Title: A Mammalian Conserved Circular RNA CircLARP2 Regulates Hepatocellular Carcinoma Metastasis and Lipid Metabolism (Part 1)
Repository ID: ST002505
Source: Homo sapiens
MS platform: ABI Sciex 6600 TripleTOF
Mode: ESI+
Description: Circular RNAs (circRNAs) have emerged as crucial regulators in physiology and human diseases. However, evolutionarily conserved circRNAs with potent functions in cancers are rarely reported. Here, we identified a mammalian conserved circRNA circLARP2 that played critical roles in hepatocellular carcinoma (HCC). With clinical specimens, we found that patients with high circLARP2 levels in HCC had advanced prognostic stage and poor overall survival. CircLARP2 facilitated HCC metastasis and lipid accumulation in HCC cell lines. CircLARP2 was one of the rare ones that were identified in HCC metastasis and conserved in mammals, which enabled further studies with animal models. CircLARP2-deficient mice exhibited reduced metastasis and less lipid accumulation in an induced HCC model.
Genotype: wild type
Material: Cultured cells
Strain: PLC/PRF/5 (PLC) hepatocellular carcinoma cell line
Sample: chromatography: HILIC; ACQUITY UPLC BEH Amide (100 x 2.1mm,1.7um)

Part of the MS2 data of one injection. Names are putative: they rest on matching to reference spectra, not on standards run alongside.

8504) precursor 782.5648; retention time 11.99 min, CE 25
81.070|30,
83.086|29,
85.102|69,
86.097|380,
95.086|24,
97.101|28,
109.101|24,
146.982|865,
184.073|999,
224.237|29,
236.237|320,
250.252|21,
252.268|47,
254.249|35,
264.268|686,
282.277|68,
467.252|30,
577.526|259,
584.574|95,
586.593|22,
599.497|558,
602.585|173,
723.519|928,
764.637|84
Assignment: Composition C42H82NNaO8P+; not identified further. (p = 0.90).
Fragment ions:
- 85.102 C6H13+
- 86.097 C5H12N+
- 146.982 C2H5NaO4P+
- 236.237 C16H30N+
- 252.268 C17H34N+
- 264.268 C18H34N+
- 584.574 C38H75NNaO+
- 602.585 C38H77NNaO2+

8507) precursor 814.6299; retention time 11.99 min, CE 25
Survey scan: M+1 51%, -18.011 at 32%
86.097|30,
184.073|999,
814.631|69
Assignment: Likely formula C46H88NO8P ([M+H]+, ion C46H89NO8P+). (p = 0.95).
Fragment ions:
- 184.073 C5H15NO4P+
- 814.631 C46H89NO8P+ precursor

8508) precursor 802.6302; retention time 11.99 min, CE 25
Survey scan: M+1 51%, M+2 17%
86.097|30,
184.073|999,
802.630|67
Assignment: [M+H]+ of PC 37:1, C45H88NO8P. (p = 1.00).
Fragment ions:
- 184.073 C5H15NO4P+
- 802.630 C45H89NO8P+ precursor

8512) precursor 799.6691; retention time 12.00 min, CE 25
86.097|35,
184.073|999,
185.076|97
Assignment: [M+H]+ of SM 41:2;O2, C46H91N2O6P. (p = 0.99).
Fragment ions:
- 184.073 C5H15NO4P+

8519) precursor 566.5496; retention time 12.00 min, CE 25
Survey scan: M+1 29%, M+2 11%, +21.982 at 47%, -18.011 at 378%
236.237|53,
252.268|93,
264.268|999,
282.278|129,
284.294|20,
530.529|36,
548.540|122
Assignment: [M+H]+ of Cer 18:1;O2/18:0, C36H71NO3 (rule-based lipid annotation).
Fragment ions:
- 236.237 C16H30N+
- 252.268 C17H34N+
- 264.268 C18H34N+
- 282.278 C18H36NO+
- 548.540 C36H70NO2+

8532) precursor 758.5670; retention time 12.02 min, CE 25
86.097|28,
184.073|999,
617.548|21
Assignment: [M+H]+ of PC 34:2, C42H80NO8P. (p = 0.99).
Fragment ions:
- 184.073 C5H15NO4P+

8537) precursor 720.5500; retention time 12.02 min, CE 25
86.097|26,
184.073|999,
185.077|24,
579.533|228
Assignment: Composition C39H79NO8P+; not identified further. (p = 0.99).
Fragment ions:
- 184.073 C5H15NO4P+
- 579.533 C37H71O4+

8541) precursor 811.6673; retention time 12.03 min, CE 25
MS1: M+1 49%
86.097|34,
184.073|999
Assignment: [M+H]+ of SM 42:3;O2, C47H91N2O6P. (p = 1.00).
Fragment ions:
- 184.073 C5H15NO4P+

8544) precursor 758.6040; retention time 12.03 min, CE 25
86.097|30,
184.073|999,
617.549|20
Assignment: Likely formula C43H84NO7P ([M+H]+, ion C43H85NO7P+). (p = 0.98).
Fragment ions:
- 184.073 C5H15NO4P+

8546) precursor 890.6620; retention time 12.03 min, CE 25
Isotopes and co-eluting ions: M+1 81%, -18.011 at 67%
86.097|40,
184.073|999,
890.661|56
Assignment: [M+H]+ of PC 44:6, C52H92NO8P. (p = 1.00).
Fragment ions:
- 184.073 C5H15NO4P+
- 890.661 C52H93NO8P+ precursor

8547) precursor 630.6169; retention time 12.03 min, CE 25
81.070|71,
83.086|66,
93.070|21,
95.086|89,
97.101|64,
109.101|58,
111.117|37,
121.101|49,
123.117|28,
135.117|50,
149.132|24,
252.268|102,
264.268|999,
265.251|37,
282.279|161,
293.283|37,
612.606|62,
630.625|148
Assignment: Composition C42H80NO2+; not identified further. (p = 1.00).
Fragment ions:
- 81.070 C6H9+
- 83.086 C6H11+
- 95.086 C7H11+
- 97.101 C7H13+
- 109.101 C8H13+
- 121.101 C9H13+
- 135.117 C10H15+
- 252.268 C17H34N+
- 264.268 C18H34N+
- 282.279 C18H36NO+
- 630.625 C42H80NO2+ precursor

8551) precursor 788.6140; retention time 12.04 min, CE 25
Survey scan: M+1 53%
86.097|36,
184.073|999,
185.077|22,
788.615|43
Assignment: [M+H]+ of PC 36:1, C44H86NO8P. (p = 0.95).
Fragment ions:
- 184.073 C5H15NO4P+
- 788.615 C44H87NO8P+ precursor

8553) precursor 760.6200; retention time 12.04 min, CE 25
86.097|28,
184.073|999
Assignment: [M+H]+ of PC O-35:1, C43H86NO7P. (p = 0.93).
Fragment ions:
- 184.073 C5H15NO4P+

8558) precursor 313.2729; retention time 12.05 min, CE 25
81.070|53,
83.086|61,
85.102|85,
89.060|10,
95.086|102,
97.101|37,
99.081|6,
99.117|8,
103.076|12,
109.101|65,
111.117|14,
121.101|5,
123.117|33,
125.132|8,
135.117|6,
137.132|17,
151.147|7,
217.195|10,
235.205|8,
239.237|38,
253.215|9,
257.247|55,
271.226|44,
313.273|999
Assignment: Composition C19H37O3+; not identified further. May be an in-source fragment. (p = 1.00).
Fragment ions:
- 81.070 C6H9+
- 83.086 C6H11+
- 85.102 C6H13+
- 95.086 C7H11+
- 97.101 C7H13+
- 99.081 C6H11O+
- 99.117 C7H15+
- 103.076 C5H11O2+
- 109.101 C8H13+
- 111.117 C8H15+
- 121.101 C9H13+
- 123.117 C9H15+
- 125.132 C9H17+
- 135.117 C10H15+
- 137.132 C10H17+
- 217.195 C16H25+
- 235.205 C16H27O+
- 239.237 C16H31O+
- 253.215 C16H29O2+
- 257.247 C16H33O2+
- 313.273 C19H37O3+ precursor

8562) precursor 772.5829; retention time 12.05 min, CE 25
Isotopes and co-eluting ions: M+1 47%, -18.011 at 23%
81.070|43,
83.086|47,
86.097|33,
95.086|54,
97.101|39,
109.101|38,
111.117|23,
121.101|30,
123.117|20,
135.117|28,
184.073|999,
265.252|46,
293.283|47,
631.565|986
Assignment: Composition C43H83NO8P+; not identified further. (p = 1.00).
Fragment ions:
- 81.070 C6H9+
- 83.086 C6H11+
- 95.086 C7H11+
- 184.073 C5H15NO4P+
- 265.252 C18H33O+
- 293.283 C20H37O+
- 631.565 C41H75O4+

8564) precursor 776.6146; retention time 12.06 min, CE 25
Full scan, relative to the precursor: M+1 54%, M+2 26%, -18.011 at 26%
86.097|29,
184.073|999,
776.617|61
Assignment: [M+H]+ of PC 35:0, C43H86NO8P. (p = 1.00).
Fragment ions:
- 184.073 C5H15NO4P+
- 776.617 C43H87NO8P+ precursor

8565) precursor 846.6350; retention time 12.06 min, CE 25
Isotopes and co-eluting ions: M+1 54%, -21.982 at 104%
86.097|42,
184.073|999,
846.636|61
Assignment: Likely formula C50H88NO7P ([M+H]+, ion C50H89NO7P+). (p = 0.99).
Fragment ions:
- 86.097 C5H12N+
- 184.073 C5H15NO4P+
- 846.636 C50H89NO7P+ precursor

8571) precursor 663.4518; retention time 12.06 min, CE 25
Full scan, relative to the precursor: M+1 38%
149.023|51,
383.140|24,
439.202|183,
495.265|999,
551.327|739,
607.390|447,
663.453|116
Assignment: [M+H]+, C42H63O4P, CC(C)(C)c1ccc(OP(=O)(Oc2ccc(C(C)(C)C)cc2C(C)(C)C)Oc2ccc(C(C)(C)C)cc2C(C)(C)C)c(C(C)(C)C)c1, Tris(2,4-di-tert-butylphenyl)phosphate [level 2].
Fragment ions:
- 495.265 C30H40O4P+
- 551.327 C34H48O4P+
- 607.390 C38H56O4P+
- 663.453 C42H64O4P+ precursor
